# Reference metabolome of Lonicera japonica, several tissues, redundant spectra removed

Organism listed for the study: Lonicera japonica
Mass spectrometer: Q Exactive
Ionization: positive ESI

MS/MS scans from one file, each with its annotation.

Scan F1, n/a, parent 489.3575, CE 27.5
strong (>30%): 67.0550 [C5H7+] 81.0705 [C6H9+] 93.0703 [C7H9+] 109.1015 [C8H13+] 119.0857 [C9H11+] 489.3585 [C30H49O5+ precursor]
medium (5-30%): 55.0551 [C4H7+] 69.0707 [C5H9+] 79.0549 [C6H7+] 83.0863 [C6H11+] 91.0547 [C7H7+] 95.0860 [C7H11+] 105.0703 [C8H9+] 107.0858 [C8H11+] 121.1013 [C9H13+] 131.0854 [C10H11+] 133.1010 [C10H13+] 135.1172 [C10H15+] 145.1012 [C11H13+] 147.1167 [C11H15+] 397.3104 [C27H41O2+ (loss of C3H8O3)] 471.3454
Which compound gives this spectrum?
The ion is C30H49O5+.

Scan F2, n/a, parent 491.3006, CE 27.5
strong (>30%): 147.0441 [C9H7O2+]
medium (5-30%): 55.0550 [C4H7+] 67.0551 [C5H7+] 69.0707 [C5H9+] 79.0550 [C6H7+] 81.0705 [C6H9+] 83.0862 [C6H11+] 91.0548 [C7H7+] 93.0702 [C7H9+] 95.0861 [C7H11+] 109.1016 [C8H13+] 119.0493 [C8H7O+] 165.0548 [C9H9O3+] 327.2535 [C19H35O4+] 491.3019 [C28H43O7+ precursor]
weak (<5%): 57.0343 97.1018 [C7H13+] 105.0701 107.0858 [C8H11+] 121.1013 123.1172 135.1167
What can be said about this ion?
The ion is C28H43O7+.

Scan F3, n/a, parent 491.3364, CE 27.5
strong (>30%): 165.0910 [C10H13O2+]
medium (5-30%): 109.1015 [C8H13+] 123.1169 [C9H15+] 137.0961 [C9H13O+]
weak (<5%): 55.0551 67.0550 79.0548 81.0705 [C6H9+] 91.0549 93.0704 95.0861 105.0701 107.0858 119.0856 121.1013 122.0726 166.0945 183.1013 201.1124 339.2528 459.2743
What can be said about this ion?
Tentative composition C29H47O6+. Likely class: Prenol lipids.

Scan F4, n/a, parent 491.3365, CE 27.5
strong (>30%): 165.0910 [C10H13O2+]
medium (5-30%): 81.0705 [C6H9+] 109.1015 [C8H13+] 123.1170 [C9H15+] 137.0961 [C9H13O+]
weak (<5%): 55.0550 67.0550 [C5H7+] 79.0548 91.0547 93.0703 95.0860 105.0707 107.0495 107.0857 119.0858 122.0729 166.0942 201.1120 339.2531
Annotation?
Tentative composition C29H47O6+. Likely class: Prenol lipids.

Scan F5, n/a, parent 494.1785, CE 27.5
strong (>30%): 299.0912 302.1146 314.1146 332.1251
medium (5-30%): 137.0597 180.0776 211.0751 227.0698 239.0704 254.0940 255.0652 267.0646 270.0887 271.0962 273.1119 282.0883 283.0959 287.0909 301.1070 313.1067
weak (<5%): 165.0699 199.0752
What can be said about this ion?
No confident match or formula.

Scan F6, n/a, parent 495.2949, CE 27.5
strong (>30%): 67.0550 [C5H7+] 79.0549 [C6H7+] 81.0341 [C5H5O+] 81.0705 [C6H9+] 83.0861 [C6H11+] 85.0290 [C4H5O2+] 91.0548 [C7H7+] 95.0496 [C6H7O+] 105.0702 [C8H9+] 193.1224 [C12H17O2+] 211.1328 [C12H19O3+] 495.2951 [C27H43O8+ precursor]
medium (5-30%): 55.0551 [C4H7+] 83.0499 [C5H7O+] 93.0703 [C7H9+] 95.0860 [C7H11+] 111.0808 [C7H11O+] 119.0858 [C9H11+] 131.0856 [C10H11+] 147.1167 [C11H15+] 157.1012 [C12H13+] 175.1115 [C12H15O+]
Best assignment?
Tentative composition C27H43O8+.

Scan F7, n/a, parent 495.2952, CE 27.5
strong (>30%): 67.0550 [C5H7+] 79.0549 [C6H7+] 81.0342 [C5H5O+] 81.0705 [C6H9+] 83.0862 [C6H11+] 85.0290 [C4H5O2+] 91.0548 [C7H7+] 95.0497 [C6H7O+] 105.0703 [C8H9+] 119.0857 [C9H11+] 193.1223 [C12H17O2+] 211.1328 [C12H19O3+] 495.2957 [C27H43O8+ precursor]
medium (5-30%): 55.0551 [C4H7+] 57.0344 [C3H5O+] 83.0497 [C5H7O+] 93.0704 [C7H9+] 111.0807 [C7H11O+] 133.1013 [C10H13+] 147.1167 [C11H15+] 157.1013 [C12H13+] 175.1118 [C12H15O+]
Which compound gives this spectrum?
Tentative composition C27H43O8+.

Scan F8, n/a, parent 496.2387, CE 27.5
strong (>30%): 69.0342 [C4H5O+] 73.0291 [C3H5O2+] 85.0291 [C4H5O2+] 93.0704 [C7H9+] 97.0289 [C5H5O2+] 121.1014 [C9H13+] 167.1068 [C10H15O2+]
medium (5-30%): 57.0343 [C3H5O+] 70.0636 75.0447 [C3H7O2+] 81.0704 [C6H9+] 91.0548 [C7H7+] 95.0498 [C6H7O+] 95.0860 [C7H11+] 111.0806 [C7H11O+] 115.0396 [C5H7O3+] 127.0389 [C6H7O3+] 133.0494 [C5H9O4+] 139.1118 [C9H15O+] 145.0493 [C6H9O4+] 149.0961 [C10H13O+] 163.0602 [C6H11O5+]
Identity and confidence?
Ion C21H38NO12+, likely [M+NH4]+ of C21H34O12; structure open.

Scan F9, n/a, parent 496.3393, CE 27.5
strong (>30%): 86.0970 [C5H12N+] 104.1074 [C5H14NO+] 184.0733 [C5H15NO4P+]
medium (5-30%): 60.0816 [C3H10N+] 71.0737 124.9999 [C2H6O4P+] 478.3298 [C24H49NO6P+ (loss of H2O)] 496.3391 [C24H51NO7P+ precursor]
weak (<5%): 56.0503 57.0707 58.0659 67.0549 71.0862 95.0859 98.9846 313.2732
Best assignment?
LPC 16:0, C24H50NO7P, [M+H]+; lysophosphatidylcholine by its class-specific fragments. The spectrum gives chain length, not branching or attachment site.

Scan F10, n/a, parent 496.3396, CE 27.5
strong (>30%): 184.0733 [C5H15NO4P+]
medium (5-30%): 60.0816 [C3H10N+] 86.0970 [C5H12N+] 124.9999 [C2H6O4P+]
weak (<5%): 71.0737 98.9846 104.1073 478.3288 496.3392 [C24H51NO7P+ precursor]
What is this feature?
Lipid: LPC 16:0 (C24H50NO7P, [M+H]+).

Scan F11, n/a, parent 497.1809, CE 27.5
strong (>30%): 323.0549 [C18H11O6+] 435.1438 [C25H23O7+ (loss of C2H6O2)]
medium (5-30%): 311.0550 [C17H11O6+] 407.1487 [C24H23O6+ (loss of C3H6O3)] 453.1545 [C25H25O8+ (loss of C2H4O)] 497.1797 [C27H29O9+ precursor]
weak (<5%): 55.0551 153.0185 267.0648 295.0608 297.0397 324.0591 337.0703 349.0711 417.1333 436.1478 479.1697 [C27H27O8+ (loss of H2O)]
Annotation?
Tentative composition C27H29O9+.

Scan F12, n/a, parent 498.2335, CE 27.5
strong (>30%): 164.1071 [C10H14NO+] 234.1127 [C13H16NO3+] 286.1437 [C17H20NO3+] 304.1545 [C17H22NO4+] 318.1698 [C18H24NO4+] 336.1804 [C18H26NO5+]
medium (5-30%): 85.0291 [C4H5O2+] 124.0760 [C7H10NO+] 133.0651 [C9H9O+] 135.0442 [C8H7O2+] 136.1122 [C9H14N+] 138.0913 [C8H12NO+] 167.0703 [C9H11O3+] 188.1067 [C12H14NO+] 190.1221 [C12H16NO+] 216.1030 [C13H14NO2+] 216.1381 [C14H18NO+] 218.1539 [C14H20NO+] 240.1381 [C16H18NO+] 258.1492 [C16H20NO2+] 268.1330 [C17H18NO2+] 373.1386
Annotation?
Ion C24H36NO10+, likely [M+H]+ of C24H35NO10; structure open.

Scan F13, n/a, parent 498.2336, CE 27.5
strong (>30%): 164.1072 [C10H14NO+] 234.1126 [C13H16NO3+] 286.1437 [C17H20NO3+] 304.1544 [C17H22NO4+] 336.1805 [C18H26NO5+]
medium (5-30%): 69.0343 [C4H5O+] 85.0291 [C4H5O2+] 124.0759 [C7H10NO+] 135.0441 [C8H7O2+] 136.1120 [C9H14N+] 138.0914 [C8H12NO+] 167.0703 [C9H11O3+] 188.1069 [C12H14NO+] 190.1226 [C12H16NO+] 216.1027 [C13H14NO2+] 216.1382 [C14H18NO+] 218.1184 [C13H16NO2+] 218.1536 [C14H20NO+] 240.1390 [C16H18NO+] 258.1492 [C16H20NO2+] 268.1334 [C17H18NO2+] 318.1700 [C18H24NO4+]
Annotation?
Ion C24H36NO10+, likely [M+H]+ of C24H35NO10; structure open. Likely class: Prenol lipids.

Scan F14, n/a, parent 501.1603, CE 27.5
strong (>30%): 163.0390 [C9H7O3+]
medium (5-30%): 117.0337 [C8H5O+] 135.0441 [C8H7O2+] 145.0285 [C9H5O2+] 291.0866 [C15H15O6+]
weak (<5%): 71.0500 83.0497 85.0290 [C4H5O2+] 89.0391 [C7H5+] 95.0498 107.0496 111.0446 123.0446 129.0548 164.0421 217.0499
Which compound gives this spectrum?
The ion is C22H29O13+.

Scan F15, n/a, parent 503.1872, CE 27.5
strong (>30%): 207.0764 [C10H11N2O3+] 323.1234 [C15H19N2O6+] 341.1341 [C15H21N2O7+]
medium (5-30%): 69.0343 [C4H5O+] 71.0499 [C4H7O+] 81.0342 [C5H5O+] 85.0290 [C4H5O2+] 97.0288 [C5H5O2+] 99.0446 [C5H7O2+] 161.0711 [C9H9N2O+] 189.0655 [C10H9N2O2+] 191.0812 [C10H11N2O2+]
weak (<5%): 53.0393 55.0184 57.0342 61.0292 73.0291 109.0287 127.0390 133.0760 163.0866 [C9H11N2O+] 305.1135
What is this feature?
Ion C21H31N2O12+, likely [M+H]+ of C21H30N2O12; structure open.

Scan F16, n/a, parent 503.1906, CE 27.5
strong (>30%): 137.0597 [C8H9O2+]
medium (5-30%): 85.0291 [C4H5O2+] 105.0703 [C8H9+] 122.0365 161.0598 [C10H9O2+] 175.0754 [C11H11O2+] 187.0753 [C12H11O2+] 191.0853 [C15H11+] 199.0752 [C13H11O2+] 203.0859 [C16H11+] 219.0807 [C16H11O+] 231.0800 [C17H11O+] 251.1066 [C17H15O2+] 279.1015 [C18H15O3+] 291.1014 [C19H15O3+] 311.1277 [C19H19O4+] 323.1279 [C20H19O4+]
weak (<5%): 115.0546 133.0651 [C9H9O+] 247.0751 [C17H11O2+] 259.0754 [C18H11O2+] 263.1064 [C18H15O2+]
Which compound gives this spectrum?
Neutral formula C26H32O11 ([M+H-H2O]+); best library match Dehydrodiconiferyl alcohol 4-O-beta-D-glucopyranoside, SMILES COc1cc(C=CCO)cc2c1OC(c1ccc(OC3OC(CO)C(O)C(O)C3O)c(OC)c1)C2CO. No standard was run, so an isomer is possible.

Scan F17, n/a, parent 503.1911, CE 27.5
strong (>30%): 167.0704 [C9H11O3+] 175.0755 [C11H11O2+]
medium (5-30%): 57.0344 [C3H5O+] 69.0342 [C4H5O+] 73.0292 [C3H5O2+] 79.0549 [C6H7+] 85.0290 [C4H5O2+] 105.0703 [C8H9+] 107.0495 [C7H7O+] 123.0441 [C7H7O2+] 161.0598 [C10H9O2+] 187.0754 [C12H11O2+] 191.0702 [C11H11O3+] 193.0861 [C11H13O3+] 199.0753 [C13H11O2+] 261.0910 [C18H13O2+] 281.1176 [C18H17O3+] 289.0857 309.1115 321.1115 341.1389 [C20H21O5+] 353.1383 [C21H21O5+]
What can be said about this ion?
The ion is C26H31O10+.

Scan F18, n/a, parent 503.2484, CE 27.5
strong (>30%): 133.1013 [C10H13+] 137.0962 [C9H13O+] 191.1431 [C13H19O+]
medium (5-30%): 81.0706 [C6H9+] 91.0546 [C7H7+] 107.0859 [C8H11+] 109.0650 [C7H9O+] 121.1012 [C9H13+] 135.0803 [C9H11O+] 149.1325 [C11H17+] 209.1530
weak (<5%): 69.0341 70.0655 79.0547 109.1018 119.9738 486.3670
What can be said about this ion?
Ion C24H39O11+, likely [M+H]+ of C24H38O11; structure open. Likely class: Fatty Acyls.
Structure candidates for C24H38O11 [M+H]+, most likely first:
Eriojaposide A, CC1=CC(=O)CC(C)(C)C1C=CC(C)OC1OC(COC2OCC(O)C(O)C2O)C(O)C(O)C1O 0.27
CC1=CC(=O)CC(C)(C)C1C=CC(C)OC1OC(COC2OC(CO)C(O)C2O)C(O)C(O)C1O 0.10
3-Oxo-alpha-ionol 9-[apiosyl-(1->6)-glucoside], CC1=CC(=O)CC(C)(C)C1C=CC(C)OC1OC(COC2OCC(O)(CO)C2O)C(O)C(O)C1O 0.08
not listed 0.55

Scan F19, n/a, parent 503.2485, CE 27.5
strong (>30%): 73.0291 [C3H5O2+] 85.0290 [C4H5O2+] 135.0806 [C9H11O+] 191.1430 [C13H19O+] 503.2489 [C24H39O11+ precursor]
medium (5-30%): 57.0343 [C3H5O+] 61.0293 [C2H5O2+] 69.0343 [C4H5O+] 69.0706 [C5H9+] 95.0496 [C6H7O+] 97.0289 [C5H5O2+] 107.0860 [C8H11+] 109.0651 [C7H9O+] 115.0393 [C5H7O3+] 123.0806 [C8H11O+] 127.0389 [C6H7O3+] 133.0497 [C5H9O4+] 145.0494 [C6H9O4+] 165.1275 [C11H17O+] 167.0701 [C9H11O3+] 193.1587 [C13H21O+] 209.1535 [C13H21O2+]
What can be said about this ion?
The ion is C24H39O11+.

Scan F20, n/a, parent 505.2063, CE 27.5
strong (>30%): 137.0598 [C8H9O2+] 179.0703 [C10H11O3+] 341.1382 [C20H21O5+]
medium (5-30%): 85.0290 [C4H5O2+] 91.0547 [C7H7+] 105.0703 [C8H9+] 119.0495 [C8H7O+] 133.0649 [C9H9O+] 151.0754 [C9H11O2+] 161.0599 [C10H9O2+] 219.0809 [C16H11O+] 265.0862 [C17H13O3+] 279.1018 [C18H15O3+] 297.1124 [C18H17O4+] 299.1275 [C18H19O4+] 311.1278 [C19H19O4+]
weak (<5%): 81.0343 [C5H5O+] 147.0761 163.0750 [C10H11O2+] 175.0757 [C11H11O2+] 191.0857 [C15H11+] 247.0750 [C17H11O2+]
What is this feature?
The ion is C26H33O10+.
